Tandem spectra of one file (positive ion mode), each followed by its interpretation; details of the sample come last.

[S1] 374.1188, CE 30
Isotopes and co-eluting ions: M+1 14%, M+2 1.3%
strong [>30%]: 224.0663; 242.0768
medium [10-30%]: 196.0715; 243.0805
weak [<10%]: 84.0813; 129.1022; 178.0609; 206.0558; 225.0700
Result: C14H20N3O9+; most likely C14H19N3O9 as [M+H]+. No structure assigned. Confidence 0.98. RT 10.9 min.
Peak formulas, by exact mass: 242.0768 C9H12N3O5+; 224.0663 C9H10N3O4+; 206.0558 C9H8N3O3+; 196.0715 C8H10N3O3+; 129.1022 C6H13N2O+
Chance of each structure for C14H19N3O9 [M+H]+: 0.18 O=C(O)CCC(Nc1ccn(C2OC(CO)C(O)C2O)c(=O)n1)C(=O)O (in silico); 0.82 not listed

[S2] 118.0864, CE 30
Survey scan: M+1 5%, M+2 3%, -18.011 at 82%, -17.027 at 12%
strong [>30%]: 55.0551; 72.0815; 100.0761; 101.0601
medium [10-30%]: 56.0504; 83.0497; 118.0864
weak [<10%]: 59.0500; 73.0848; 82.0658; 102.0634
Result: [M+H]+ of C5H11NO2. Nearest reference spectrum 5-aminopentanoate, NCCCCC(=O)O; the fit is partial, so an isomer is as likely. Alternative with the same formula: 3-Amino-2,2-dimethylpropanoic acid (CC(C)(CN)C(=O)O). RT 11.7 min.
Peak formulas, by exact mass: 118.0864 precursor; 101.0601 C5H9O2+ (loss of NH3); 100.0761 C5H10NO+ (loss of H2O); 83.0497 C5H7O+ (loss of H2O + NH3); 82.0658 C5H8N+ (loss of 2 H2O); 72.0815 C4H10N+ (loss of CH2O2); 59.0500 C3H7O+ (loss of C2H5NO); 56.0504 C3H6N+ (loss of C2H6O2); 55.0551 C4H7+ (loss of CH5NO2)

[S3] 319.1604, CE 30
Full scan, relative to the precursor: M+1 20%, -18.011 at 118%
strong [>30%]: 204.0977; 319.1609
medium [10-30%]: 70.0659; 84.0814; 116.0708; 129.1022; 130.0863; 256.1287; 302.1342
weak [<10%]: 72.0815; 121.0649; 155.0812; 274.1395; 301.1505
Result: C12H23N4O6+; most likely C12H22N4O6 as [M+H]+. No structure assigned. Confidence 0.94. RT 11.3 min.
Peak formulas, by exact mass: 319.1609 precursor; 302.1342 C12H20N3O6+ (loss of NH3); 301.1505 C12H21N4O5+ (loss of H2O); 274.1395 C11H20N3O5+ (loss of CH3NO); 256.1287 C11H18N3O4+ (loss of CH5NO2); 204.0977 C7H14N3O4+; 155.0812 C7H11N2O2+; 130.0863 C6H12NO2+; 129.1022 C6H13N2O+; 121.0649 C8H9O+; 116.0708 C5H10NO2+; 84.0814 C5H10N+; 72.0815 C4H10N+; 70.0659 C4H8N+

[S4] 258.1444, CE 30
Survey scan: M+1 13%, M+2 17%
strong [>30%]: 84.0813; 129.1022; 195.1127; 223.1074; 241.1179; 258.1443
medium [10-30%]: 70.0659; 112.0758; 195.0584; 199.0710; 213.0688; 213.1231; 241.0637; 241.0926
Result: Ion formula probably C11H20N3O4+. Another ion of the same compound would help confirm this. Confidence 0.88. RT 10.9 min.
Peak formulas, by exact mass: 258.1443 precursor; 241.1179 C11H17N2O4+ (loss of NH3); 223.1074 C11H15N2O3+ (loss of H2O + NH3); 213.1231 C10H17N2O3+ (loss of CH3NO); 199.0710 C8H11N2O4+ (loss of C3H9N); 195.1127 C10H15N2O2+ (loss of CH5NO2); 129.1022 C6H13N2O+; 112.0758 C6H10NO+; 84.0813 C5H10N+; 70.0659 C4H8N+

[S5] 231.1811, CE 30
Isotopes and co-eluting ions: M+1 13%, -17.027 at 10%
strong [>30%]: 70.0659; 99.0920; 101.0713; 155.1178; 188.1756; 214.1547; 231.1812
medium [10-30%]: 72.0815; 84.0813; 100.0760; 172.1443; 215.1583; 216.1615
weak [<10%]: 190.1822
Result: C10H23N4O2+; most likely C10H22N4O2 as [M+H]+. No structure assigned. Class: Carboximidic acids and derivatives. Confidence 0.97. RT 11.5 min.
Peak formulas, by exact mass: 231.1812 precursor; 214.1547 C10H20N3O2+ (loss of NH3); 188.1756 C9H22N3O+ (loss of HNCO); 172.1443 C8H18N3O+ (loss of C2H5NO); 155.1178 C8H15N2O+ (loss of C2H8N2O); 101.0713 C4H9N2O+; 100.0760 C5H10NO+; 99.0920 C5H11N2+; 84.0813 C5H10N+; 72.0815 C4H10N+; 70.0659 C4H8N+

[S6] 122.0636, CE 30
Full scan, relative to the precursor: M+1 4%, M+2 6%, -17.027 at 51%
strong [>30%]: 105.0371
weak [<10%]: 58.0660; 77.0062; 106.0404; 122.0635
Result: Ion formula C4H12NOS+; adduct and structure open. Confidence 1.00. RT 11.5 min.
Peak formulas, by exact mass: 122.0635 precursor; 105.0371 C4H9OS+ (loss of NH3)

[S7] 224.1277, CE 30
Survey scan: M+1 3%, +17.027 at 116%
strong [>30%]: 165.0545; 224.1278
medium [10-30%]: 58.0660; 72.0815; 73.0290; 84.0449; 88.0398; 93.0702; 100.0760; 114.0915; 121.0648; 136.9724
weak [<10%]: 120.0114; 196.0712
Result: Ion formula probably C12H18NO3+. Confidence 0.81. RT 10.9 min.
Peak formulas, by exact mass: 224.1278 precursor; 165.0545 C9H9O3+ (loss of C3H9N); 121.0648 C8H9O+; 114.0915 C6H12NO+; 100.0760 C5H10NO+; 93.0702 C7H9+; 88.0398 C3H6NO2+; 84.0449 C4H6NO+; 73.0290 C3H5O2+; 72.0815 C4H10N+; 58.0660 C3H8N+

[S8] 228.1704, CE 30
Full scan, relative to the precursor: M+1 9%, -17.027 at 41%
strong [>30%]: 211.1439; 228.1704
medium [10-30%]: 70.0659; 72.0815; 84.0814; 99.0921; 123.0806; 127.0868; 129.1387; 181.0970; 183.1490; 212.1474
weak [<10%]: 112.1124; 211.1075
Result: Ion formula probably C11H22N3O2+. Confidence 0.86. RT 11.3 min.
Peak formulas, by exact mass: 228.1704 precursor; 211.1439 C11H19N2O2+ (loss of NH3); 183.1490 C10H19N2O+ (loss of CH3NO); 129.1387 C7H17N2+ (loss of C4H5NO2); 127.0868 C6H11N2O+; 123.0806 C8H11O+; 112.1124 C7H14N+; 99.0921 C5H11N2+; 84.0814 C5H10N+; 72.0815 C4H10N+; 70.0659 C4H8N+

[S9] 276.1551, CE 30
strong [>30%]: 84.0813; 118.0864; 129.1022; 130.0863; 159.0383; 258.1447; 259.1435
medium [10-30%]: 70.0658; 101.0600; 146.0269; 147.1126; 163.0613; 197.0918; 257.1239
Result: C11H22N3O5+; most likely C11H21N3O5 as [M+H]+. No structure assigned. Confidence 0.90. RT 10.9 min.
Peak formulas, by exact mass: 258.1447 C11H20N3O4+ (loss of H2O); 197.0918 C9H13N2O3+ (loss of C2H9NO2); 163.0613 C6H11O5+; 147.1126 C6H15N2O2+; 130.0863 C6H12NO2+; 129.1022 C6H13N2O+; 118.0864 C5H12NO2+; 101.0600 C5H9O2+; 84.0813 C5H10N+; 70.0658 C4H8N+
Chance of each structure for C11H21N3O5 [M+H]+: 0.18 gamma-Glutamyllysine, NCCCCC(NC(=O)CCC(N)C(=O)O)C(=O)O; 0.10 lysylglutamic acid, NCCCCC(N)C(=O)NC(CCC(=O)O)C(=O)O; 0.72 not listed

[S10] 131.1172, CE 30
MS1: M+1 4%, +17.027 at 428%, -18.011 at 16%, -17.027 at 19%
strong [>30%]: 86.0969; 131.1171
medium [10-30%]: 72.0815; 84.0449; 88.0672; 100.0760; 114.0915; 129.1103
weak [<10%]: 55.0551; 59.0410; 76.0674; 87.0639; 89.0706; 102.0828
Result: Ion formula C6H15N2O+; adduct and structure open. Confidence 0.98. RT 11.4 min.
Peak formulas, by exact mass: 131.1171 precursor; 114.0915 C6H12NO+ (loss of NH3); 100.0760 C5H10NO+ (loss of CH5N); 86.0969 C5H12N+ (loss of CH3NO); 72.0815 C4H10N+ (loss of C2H5NO)

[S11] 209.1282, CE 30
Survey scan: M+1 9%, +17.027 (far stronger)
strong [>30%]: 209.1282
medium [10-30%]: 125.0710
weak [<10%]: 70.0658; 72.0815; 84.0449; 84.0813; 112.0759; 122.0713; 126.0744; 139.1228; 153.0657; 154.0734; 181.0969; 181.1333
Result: Ion formula C11H17N2O2+; adduct and structure open. Confidence 0.99. RT 11.8 min.
Peak formulas, by exact mass: 209.1282 precursor; 181.1333 C10H17N2O+ (loss of CO); 181.0969 C9H13N2O2+ (loss of C2H4); 153.0657 C7H9N2O2+ (loss of C4H8); 139.1228 C8H15N2+ (loss of C3H2O2); 125.0710 C6H9N2O+ (loss of C5H8O); 112.0759 C6H10NO+ (loss of C5H7NO); 84.0813 C5H10N+; 72.0815 C4H10N+; 70.0658 C4H8N+

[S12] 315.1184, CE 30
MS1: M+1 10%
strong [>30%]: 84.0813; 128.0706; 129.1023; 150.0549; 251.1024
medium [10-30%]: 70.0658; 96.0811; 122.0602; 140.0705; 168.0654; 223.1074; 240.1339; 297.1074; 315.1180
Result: C13H19N2O7+; most likely C13H18N2O7 as [M+H]+. No structure assigned. Confidence 0.95. RT 11.1 min.
Peak formulas, by exact mass: 315.1180 precursor; 297.1074 C13H17N2O6+ (loss of H2O); 251.1024 C12H15N2O4+ (loss of CH2O2 + H2O); 223.1074 C11H15N2O3+ (loss of C2H4O4); 168.0654 C8H10NO3+; 150.0549 C8H8NO2+; 140.0705 C7H10NO2+; 129.1023 C6H13N2O+; 128.0706 C6H10NO2+; 122.0602 C7H8NO+; 96.0811 C6H10N+; 84.0813 C5H10N+; 70.0658 C4H8N+

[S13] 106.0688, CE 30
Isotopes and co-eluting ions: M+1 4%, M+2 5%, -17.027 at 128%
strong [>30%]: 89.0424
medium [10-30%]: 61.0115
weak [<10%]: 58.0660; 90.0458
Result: Ion formula C4H12NS+; adduct and structure open. Confidence 1.00. RT 11.1 min.
Peak formulas, by exact mass: 89.0424 C4H9S+ (loss of NH3); 61.0115 C2H5S+ (loss of C2H7N)

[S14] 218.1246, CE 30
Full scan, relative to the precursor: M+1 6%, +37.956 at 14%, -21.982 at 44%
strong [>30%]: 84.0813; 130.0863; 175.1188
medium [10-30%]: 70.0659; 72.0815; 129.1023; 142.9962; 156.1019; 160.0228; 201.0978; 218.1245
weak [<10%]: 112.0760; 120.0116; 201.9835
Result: C7H16N5O3+; most likely C7H15N5O3 as [M+H]+. No structure assigned. Class: Carboxylic acids and derivatives. Confidence 0.98. RT 11.0 min.
Peak formulas, by exact mass: 218.1245 precursor; 201.0978 C7H13N4O3+ (loss of NH3); 175.1188 C6H15N4O2+ (loss of HNCO); 129.1023 C6H13N2O+ (loss of CH3N3O2); 84.0813 C5H10N+; 72.0815 C4H10N+; 70.0659 C4H8N+
Chance of each structure for C7H15N5O3 [M+H]+: 0.10 NC(=O)NC(CCCN=C(N)N)C(=O)O; 0.90 not listed

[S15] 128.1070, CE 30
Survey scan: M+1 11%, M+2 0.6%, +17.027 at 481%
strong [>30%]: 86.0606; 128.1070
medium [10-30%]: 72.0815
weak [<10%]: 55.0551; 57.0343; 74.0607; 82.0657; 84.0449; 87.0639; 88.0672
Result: Ion formula C7H14NO+; adduct and structure open. Confidence 0.97. RT 11.4 min.
Peak formulas, by exact mass: 128.1070 precursor; 86.0606 C4H8NO+ (loss of C3H6); 84.0449 C4H6NO+ (loss of C3H8); 82.0657 C5H8N+ (loss of C2H6O); 74.0607 C3H8NO+ (loss of C4H6); 72.0815 C4H10N+ (loss of C3H4O); 57.0343 C3H5O+ (loss of C4H9N); 55.0551 C4H7+ (loss of C3H7NO)

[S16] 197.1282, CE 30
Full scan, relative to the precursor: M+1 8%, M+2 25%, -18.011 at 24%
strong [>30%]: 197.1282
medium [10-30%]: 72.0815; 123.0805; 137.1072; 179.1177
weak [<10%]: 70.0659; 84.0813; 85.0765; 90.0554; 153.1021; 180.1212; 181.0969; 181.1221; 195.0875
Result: C10H17N2O2+; most likely C10H16N2O2 as [M+H]+. No structure assigned. Confidence 0.74. RT 11.0 min.
Peak formulas, by exact mass: 197.1282 precursor; 181.0969 C9H13N2O2+ (loss of CH4); 179.1177 C10H15N2O+ (loss of H2O); 153.1021 C8H13N2O+ (loss of C2H4O); 137.1072 C8H13N2+ (loss of C2H4O2); 123.0805 C8H11O+ (loss of C2H6N2O); 90.0554 C3H8NO2+; 85.0765 C4H9N2+; 84.0813 C5H10N+; 72.0815 C4H10N+; 70.0659 C4H8N+

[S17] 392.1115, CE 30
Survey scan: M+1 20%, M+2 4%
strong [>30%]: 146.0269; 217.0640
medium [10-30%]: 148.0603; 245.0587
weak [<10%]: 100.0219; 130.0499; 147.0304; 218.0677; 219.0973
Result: C14H22N3O8S+; most likely C14H21N3O8S as [M+H]+. No structure assigned. Confidence 0.94. RT 11.2 min.
Peak formulas, by exact mass: 245.0587 C9H13N2O4S+; 217.0640 C8H13N2O3S+; 148.0603 C5H10NO4+; 146.0269 C5H8NO2S+

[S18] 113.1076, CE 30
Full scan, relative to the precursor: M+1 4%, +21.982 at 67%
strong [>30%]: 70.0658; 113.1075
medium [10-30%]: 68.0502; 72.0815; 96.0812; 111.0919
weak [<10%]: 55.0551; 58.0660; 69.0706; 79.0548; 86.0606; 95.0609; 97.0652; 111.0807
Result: Ion formula C6H13N2+; adduct and structure open. Confidence 0.98. RT 11.6 min.
Peak formulas, by exact mass: 113.1075 precursor; 96.0812 C6H10N+ (loss of NH3); 72.0815 C4H10N+ (loss of C2H3N); 70.0658 C4H8N+ (loss of C2H5N); 69.0706 C5H9+ (loss of CH4N2); 68.0502 C4H6N+ (loss of C2H7N); 58.0660 C3H8N+ (loss of C3H5N); 55.0551 C4H7+ (loss of C2H6N2)

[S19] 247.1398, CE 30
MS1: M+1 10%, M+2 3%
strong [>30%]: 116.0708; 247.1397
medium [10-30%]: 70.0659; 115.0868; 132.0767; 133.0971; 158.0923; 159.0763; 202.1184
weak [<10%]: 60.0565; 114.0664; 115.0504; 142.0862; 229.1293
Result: Level 3: related to the [M+H]+ ion of Targinine, CNC(=N)NCCCC(N)C(=O)O, with +C2H2O2 (+58.0055 Da). So [M+H]+ of C9H18N4O4. The formula is firmer than the structure. RT 11.2 min.
Peak formulas, by exact mass: 247.1397 precursor; 229.1293 C9H17N4O3+ (loss of H2O); 202.1184 C8H16N3O3+ (loss of CH3NO); 158.0923 C6H12N3O2+ (loss of C3H7NO2); 133.0971 C5H13N2O2+; 132.0767 C4H10N3O2+; 116.0708 C5H10NO2+; 115.0868 C5H11N2O+; 115.0504 C4H7N2O2+; 70.0659 C4H8N+

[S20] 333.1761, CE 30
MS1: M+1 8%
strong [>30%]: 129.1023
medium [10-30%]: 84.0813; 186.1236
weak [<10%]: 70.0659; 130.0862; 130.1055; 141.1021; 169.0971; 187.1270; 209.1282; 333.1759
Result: C13H25N4O6+; most likely C13H24N4O6 as [M+H]+. No structure assigned. Confidence 0.95. RT 11.3 min.
Peak formulas, by exact mass: 333.1759 precursor; 209.1282 C11H17N2O2+; 186.1236 C8H16N3O2+; 169.0971 C8H13N2O2+; 141.1021 C7H13N2O+; 129.1023 C6H13N2O+; 84.0813 C5H10N+

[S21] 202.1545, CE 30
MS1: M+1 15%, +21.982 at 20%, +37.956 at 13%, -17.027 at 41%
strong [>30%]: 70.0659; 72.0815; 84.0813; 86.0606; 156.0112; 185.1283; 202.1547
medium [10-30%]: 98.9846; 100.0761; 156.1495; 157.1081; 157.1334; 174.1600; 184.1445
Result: Ion formula C9H20N3O2+; adduct and structure open. Confidence 1.00. RT 11.3 min.
Peak formulas, by exact mass: 202.1547 precursor; 185.1283 C9H17N2O2+ (loss of NH3); 184.1445 C9H18N3O+ (loss of H2O); 174.1600 C8H20N3O+ (loss of CO); 157.1334 C8H17N2O+ (loss of CH3NO); 156.1495 C8H18N3+ (loss of CH2O2); 100.0761 C5H10NO+; 86.0606 C4H8NO+; 84.0813 C5H10N+; 72.0815 C4H10N+; 70.0659 C4H8N+

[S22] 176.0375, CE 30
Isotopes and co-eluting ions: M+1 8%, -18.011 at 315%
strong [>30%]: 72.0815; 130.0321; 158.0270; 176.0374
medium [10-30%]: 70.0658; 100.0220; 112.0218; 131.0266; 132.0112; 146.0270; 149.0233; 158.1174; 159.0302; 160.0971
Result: Ion formula probably C6H10NO3S+. Confidence 0.83. RT 11.7 min.
Peak formulas, by exact mass: 176.0374 precursor; 158.0270 C6H8NO2S+ (loss of H2O); 146.0270 C5H8NO2S+ (loss of CH2O); 132.0112 C4H6NO2S+ (loss of C2H4O); 130.0321 C5H8NOS+ (loss of CH2O2); 112.0218 C5H6NS+ (loss of CH2O2 + H2O); 100.0220 C4H6NS+ (loss of C2H4O3); 72.0815 C4H10N+; 70.0658 C4H8N+

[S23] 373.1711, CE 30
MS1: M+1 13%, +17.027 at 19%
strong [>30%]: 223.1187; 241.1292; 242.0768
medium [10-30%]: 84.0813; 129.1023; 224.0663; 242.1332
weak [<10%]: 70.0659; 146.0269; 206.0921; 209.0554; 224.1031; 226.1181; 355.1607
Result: C15H25N4O7+; most likely C15H24N4O7 as [M+H]+. No structure assigned. Confidence 0.96. RT 11.1 min.
Peak formulas, by exact mass: 355.1607 C15H23N4O6+ (loss of H2O); 242.0768 C9H12N3O5+; 226.1181 C10H16N3O3+; 224.1031 C10H14N3O3+; 224.0663 C9H10N3O4+; 209.0554 C9H9N2O4+; 206.0921 C10H12N3O2+; 129.1023 C6H13N2O+; 84.0813 C5H10N+; 70.0659 C4H8N+

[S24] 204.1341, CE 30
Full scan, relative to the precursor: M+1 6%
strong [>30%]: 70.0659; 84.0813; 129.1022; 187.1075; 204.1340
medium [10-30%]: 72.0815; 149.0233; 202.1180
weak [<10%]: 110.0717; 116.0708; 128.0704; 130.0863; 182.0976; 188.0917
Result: C8H18N3O3+; most likely C8H17N3O3 as [M+H]+. No structure assigned. Confidence 0.95. RT 11.1 min.
Peak formulas, by exact mass: 204.1340 precursor; 187.1075 C8H15N2O3+ (loss of NH3); 130.0863 C6H12NO2+ (loss of C2H6N2O); 129.1022 C6H13N2O+ (loss of C2H5NO2); 128.0704 C6H10NO2+ (loss of C2H8N2O); 116.0708 C5H10NO2+ (loss of C3H8N2O); 110.0717 C5H8N3+ (loss of C3H10O3); 84.0813 C5H10N+; 72.0815 C4H10N+; 70.0659 C4H8N+

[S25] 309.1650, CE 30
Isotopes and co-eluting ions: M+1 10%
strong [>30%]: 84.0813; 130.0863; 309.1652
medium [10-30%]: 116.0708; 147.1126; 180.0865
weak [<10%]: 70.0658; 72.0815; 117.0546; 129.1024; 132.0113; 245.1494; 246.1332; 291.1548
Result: C12H25N2O7+; most likely C12H24N2O7 as [M+H]+. No structure assigned. Class: Carboxylic acids and derivatives. Confidence 0.99. RT 11.5 min.
Peak formulas, by exact mass: 309.1652 precursor; 291.1548 C12H23N2O6+ (loss of H2O); 246.1332 C11H20NO5+ (loss of CH5NO2); 245.1494 C11H21N2O4+ (loss of CH2O2 + H2O); 180.0865 C6H14NO5+; 147.1126 C6H15N2O2+; 130.0863 C6H12NO2+; 129.1024 C6H13N2O+; 117.0546 C5H9O3+; 116.0708 C5H10NO2+; 84.0813 C5H10N+; 72.0815 C4H10N+; 70.0658 C4H8N+

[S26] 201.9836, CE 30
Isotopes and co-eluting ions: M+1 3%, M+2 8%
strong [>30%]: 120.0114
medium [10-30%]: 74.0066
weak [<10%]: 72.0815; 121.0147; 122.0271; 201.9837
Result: Putatively Cysteine-S-sulfate (C3H7NO5S2, [M+H]+): C(N)(CSS(=O)(=O)O)C(=O)O. RT 10.9 min.
Peak formulas, by exact mass: 201.9837 precursor; 122.0271 C3H8NO2S+ (loss of SO3); 120.0114 C3H6NO2S+ (loss of H2O3S); 74.0066 C2H4NS+

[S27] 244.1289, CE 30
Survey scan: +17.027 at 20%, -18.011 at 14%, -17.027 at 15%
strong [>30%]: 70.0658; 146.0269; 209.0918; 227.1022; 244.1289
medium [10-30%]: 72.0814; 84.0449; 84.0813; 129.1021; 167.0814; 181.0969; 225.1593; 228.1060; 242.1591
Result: Ion formula C10H18N3O4+; adduct and structure open. Confidence 0.99. RT 11.0 min.
Peak formulas, by exact mass: 244.1289 precursor; 227.1022 C10H15N2O4+ (loss of NH3); 209.0918 C10H13N2O3+ (loss of H2O + NH3); 181.0969 C9H13N2O2+ (loss of CH5NO2); 167.0814 C8H11N2O2+ (loss of C2H7NO2); 129.1021 C6H13N2O+; 84.0813 C5H10N+; 84.0449 C4H6NO+; 72.0814 C4H10N+; 70.0658 C4H8N+

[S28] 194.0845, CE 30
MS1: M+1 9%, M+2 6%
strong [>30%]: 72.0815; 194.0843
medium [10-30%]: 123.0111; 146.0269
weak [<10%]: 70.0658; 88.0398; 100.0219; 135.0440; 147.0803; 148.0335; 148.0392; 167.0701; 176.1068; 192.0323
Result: Ion formula C7H16NO3S+; adduct and structure open. Confidence 0.95. RT 10.9 min.
Peak formulas, by exact mass: 194.0843 precursor; 146.0269 C5H8NO2S+ (loss of C2H8O); 123.0111 C3H7O3S+ (loss of C4H9N); 100.0219 C4H6NS+ (loss of C3H10O3); 88.0398 C3H6NO2+; 72.0815 C4H10N+; 70.0658 C4H8N+
Chance of each structure: 0.15 C=C[N+](C)(C)CCCS(=O)(=O)O as [M]+ (in silico); 0.08 3-[2-hydroxypropyl(methyl)amino]propane-1-sulfonic acid, CC(O)CN(C)CCCS(=O)(=O)O as [M+H-H2O]+; 0.06 C[N+](C)(CCO)CCCS(=O)(=O)[O-] as [M+H-H2O]+; 0.71 not listed

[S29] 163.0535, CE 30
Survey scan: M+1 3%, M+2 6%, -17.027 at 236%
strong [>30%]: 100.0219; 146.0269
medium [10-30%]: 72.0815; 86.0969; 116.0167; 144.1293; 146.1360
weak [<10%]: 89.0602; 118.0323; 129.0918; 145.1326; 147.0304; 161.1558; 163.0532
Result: Ion formula C5H11N2O2S+; adduct and structure open. Class: Carboxylic acids and derivatives. Confidence 1.00. RT 10.9 min.
Peak formulas, by exact mass: 163.0532 precursor; 146.0269 C5H8NO2S+ (loss of NH3); 118.0323 C4H8NOS+ (loss of CH3NO); 116.0167 C4H6NOS+ (loss of CH5NO); 100.0219 C4H6NS+ (loss of CH5NO2); 89.0602 C4H9O2+ (loss of CH2N2S); 72.0815 C4H10N+ (loss of CHNO2S)
Chance of each structure for C5H10N2O2S [M+H]+: 0.18 2-amino-3-(2-iminoethylsulfanyl)propanoic acid, N=CCSCC(N)C(=O)O; 0.12 NCC1NC(C(=O)O)CS1 (in silico); 0.70 not listed

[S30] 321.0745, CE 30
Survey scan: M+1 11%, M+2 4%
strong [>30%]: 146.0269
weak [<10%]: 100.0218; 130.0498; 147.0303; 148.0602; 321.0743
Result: C11H17N2O7S+; most likely C11H16N2O7S as [M+H]+. No structure assigned. Confidence 0.98. RT 11.7 min.
Peak formulas, by exact mass: 321.0743 precursor; 148.0602 C5H10NO4+; 146.0269 C5H8NO2S+; 130.0498 C5H8NO3+; 100.0218 C4H6NS+
Chance of each structure for C11H16N2O7S [M+H]+: 0.11 CC1(C(=O)NC(CCC(=O)O)C(=O)O)NC(C(=O)O)CS1 (in silico); 0.06 O=C(O)CCC(NC(=O)C1CSCC(C(=O)O)N1)C(=O)O (in silico); 0.83 not listed

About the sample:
Organism or sample type: Mus musculus gut microbiota
Mass spectrometer: Thermo Q Exactive Orbitrap
Run details: dose: 4 g/L; material: culture medium of fecal microbiota; method: HILIC positive mode; treatment: 13C-cellulose; time: 24 h; chromatography: HILIC; SeQuant ZIC-HILIC (150 x 2.1mm, 5um)
Project: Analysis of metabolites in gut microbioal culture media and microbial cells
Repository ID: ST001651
